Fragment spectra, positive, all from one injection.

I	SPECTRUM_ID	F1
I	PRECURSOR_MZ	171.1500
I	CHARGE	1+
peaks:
55.0546=12 C4H7+ (loss of C5H12N2O), 58.0654=100 C3H8N+ (loss of C6H11NO), 82.0665=4, 94.0670=4, 96.0812=19 C6H10N+ (loss of C3H9NO),
113.1082=5 C6H13N2+ (loss of C3H6O), 114.0909=7 C6H12NO+ (loss of C3H7N), 153.1394=5 C9H17N2+ (loss of H2O), 154.1228=12 C9H16NO+ (loss of NH3), 171.1504=51 C9H19N2O+ precursor
Annotation: Likely formula C9H18N2O ([M+H]+, ion C9H19N2O+). It comes off at 2.5 min.
Structure candidates for C9H18N2O [M+H]+, most likely first: CC1(C)CC(=NO)CC(C)(C)N1 (0.38); not listed (0.62)

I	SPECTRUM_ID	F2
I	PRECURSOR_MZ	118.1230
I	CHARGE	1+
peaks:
58.0640=5, 59.0724=7, 74.0611=8 C3H8NO+ (loss of C3H8), 86.0964=100 C5H12N+ (loss of CH4O), 100.1107=4,
101.1210=12, 118.1232=17 C6H16NO+ precursor
Annotation: Composition C6H16NO+; not identified further. It comes off at 2.5 min.
Structure candidates for C6H15NO [M+H]+, most likely first: N,N-diethylethanamine oxide, CC[N+]([O-])(CC)CC (0.11); not listed (0.89)

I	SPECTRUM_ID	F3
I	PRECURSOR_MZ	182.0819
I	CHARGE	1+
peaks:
77.0379=6 C6H5+ (loss of C3H7NO3), 91.0542=23 C7H7+ (loss of C2H5NO3), 95.0491=5 C6H7O+ (loss of C3H5NO2), 103.0540=7 C8H7+ (loss of CH5NO3), 119.0498=43 C8H7O+ (loss of CH5NO2),
121.0660=4 C8H9O+ (loss of CH3NO2), 123.0439=57 C7H7O2+ (loss of C2H5NO), 136.0762=100 C8H10NO+ (loss of CH2O2), 147.0438=15 C9H7O2+ (loss of H2O + NH3), 165.0545=28 C9H9O3+ (loss of NH3)
Annotation: [M+H]+, C9H11NO3, NC(Cc1ccc(O)cc1)C(=O)O, Tyrosine [level 2]. It comes off at 2.8 min.

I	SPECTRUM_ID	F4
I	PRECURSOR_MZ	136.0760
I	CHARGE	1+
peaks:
91.0548=100 C7H7+ (loss of CH3NO), 107.0501=8 C7H7O+ (loss of CH3N), 109.0642=2, 118.0648=3, 119.0500=30 C8H7O+ (loss of NH3),
136.0761=26 C8H10NO+ precursor
Annotation: Composition C8H10NO+; not identified further. May be an in-source fragment. It comes off at 2.8 min.

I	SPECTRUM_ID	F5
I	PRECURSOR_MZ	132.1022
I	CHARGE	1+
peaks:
55.9350=10, 56.9421=11, 56.9654=8, 68.9819=13, 72.0813=12 C4H10N+ (loss of C2H4O2),
86.0969=100 C5H12N+ (loss of CH2O2), 90.0556=20 C3H8NO2+ (loss of C3H6), 100.9313=8, 101.0054=11, 115.1362=10
Annotation: Likely formula C6H13NO2 ([M+H]+, ion C6H14NO2+). Likely class: Carboxylic acids and derivatives. It comes off at 3.3 min.
Structure candidates for C6H13NO2 [M+H]+, most likely first: Leucine, CC(C)CC(N)C(=O)O (0.07); Isoleucine, CCC(C)C(N)C(=O)O (0.06); Norleucine, CCCCC(N)C(=O)O (0.06); not listed (0.81)

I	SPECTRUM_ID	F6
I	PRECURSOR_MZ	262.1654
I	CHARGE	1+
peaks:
60.0821=7, 84.9600=5, 85.0291=100 C4H5O2+ (loss of C8H19NO3), 124.9387=5, 144.1021=16 C7H14NO2+ (loss of C5H10O3),
145.0502=53 C6H9O4+ (loss of C6H15NO), 185.0800=3, 204.1259=6, 226.8992=4, 262.1653=67 C12H24NO5+ precursor
Annotation: Fragments are those of a acylcarnitine. Mass fits CAR 5:0;O, C12H23NO5, as [M+H]+. Only the carbons, unsaturation and extra oxygens of the chain are known. It comes off at 3.3 min.

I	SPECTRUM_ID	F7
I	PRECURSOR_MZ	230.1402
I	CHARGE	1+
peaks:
60.0792=28, 69.0330=23 C4H5O+ (loss of C7H15NO3), 85.0287=100 C4H5O2+ (loss of C7H15NO2), 98.9882=10, 115.0601=14,
150.0406=9, 182.0096=11, 197.9017=11, 212.9436=9, 230.1374=17 C11H20NO4+ precursor
Annotation: Composition C11H20NO4+; not identified further. It comes off at 3.4 min.

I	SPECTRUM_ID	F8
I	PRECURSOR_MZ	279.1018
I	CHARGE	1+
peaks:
56.0490=33 C3H6N+, 84.0457=39, 84.9599=16, 102.0547=26 C4H8NO2+ (piece *CCC(N)C(=O)O), 104.0532=92 C4H10NS+ (loss of C6H9NO5),
133.0321=76 C5H9O2S+ (piece *C(CCSC)C(=O)O), 150.0587=100 C5H12NO2S+ (piece *NC(CCSC)C(=O)O), 168.0648=21, 170.0647=25 C8H12NOS+ (loss of C2H7NO4), 228.8759=17
Annotation: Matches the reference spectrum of gamma-Glutamylmethionine. Formula C10H18N2O5S, ion [M+H]+, structure CSCCC(NC(=O)CCC(N)C(=O)O)C(=O)O. It comes off at 4.0 min.

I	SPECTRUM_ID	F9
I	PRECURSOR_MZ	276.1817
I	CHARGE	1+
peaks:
60.0805=47 C3H10N+, 69.0685=40, 85.0280=71 C4H5O2+ (loss of C9H21NO3), 115.0774=69, 163.9780=37,
189.9275=41, 191.8872=22, 199.0996=31, 226.9039=43, 276.1815=100 C13H26NO5+ precursor
Annotation: Level 3: CAR 6:0;O | C13H25NO5 | [M+H]+. It comes off at 4.1 min.

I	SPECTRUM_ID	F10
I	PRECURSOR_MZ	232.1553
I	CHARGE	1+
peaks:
60.0816=11 C3H10N+ (loss of C8H12O4), 85.0289=100 C4H5O2+ (loss of C7H17NO2), 144.1027=8 C7H14NO2+ (loss of C4H8O2), 150.9144=5, 173.0804=21 C8H13O4+ (loss of C3H9N),
232.1557=26 C11H22NO4+ precursor
Annotation: Level 3: CAR 4:0 | C11H21NO4 | [M+H]+. It comes off at 4.1 min.

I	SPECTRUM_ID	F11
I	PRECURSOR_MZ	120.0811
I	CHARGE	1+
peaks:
51.0237=3 C4H3+ (loss of C4H7N), 59.0668=2, 69.9834=1, 70.9799=4, 77.0400=7,
91.0547=6 C7H7+ (loss of CH3N), 93.0706=19 C7H9+ (loss of HCN), 103.0547=52 C8H7+ (loss of NH3), 120.0815=100 C8H10N+ precursor
Annotation: Composition C8H10N+; not identified further. It comes off at 4.1 min.

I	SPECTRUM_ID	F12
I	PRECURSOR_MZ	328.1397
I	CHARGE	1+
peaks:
118.9193=14, 120.0819=40 C8H10N+, 127.0392=12 C6H7O3+, 132.0812=26 C9H10N+ (loss of C6H12O7), 143.0597=13,
166.0892=17, 212.0113=12, 264.1250=36, 292.1182=57 C15H18NO5+ (loss of 2 H2O), 310.1284=100 C15H20NO6+ (loss of H2O)
Annotation: Composition C15H22NO7+; not identified further. It comes off at 4.3 min.

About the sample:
Organism or sample type: Mus musculus
MS platform: 6545 Q-TOF LC/MS
Run details: health: healthy; extract: chloroform-methanol-water (1:3:1); treatment: untreated control; latitude and longitude as deposited: 40.00 N, 83.02 W; material: bronchoalveolar lavage fluid
Title: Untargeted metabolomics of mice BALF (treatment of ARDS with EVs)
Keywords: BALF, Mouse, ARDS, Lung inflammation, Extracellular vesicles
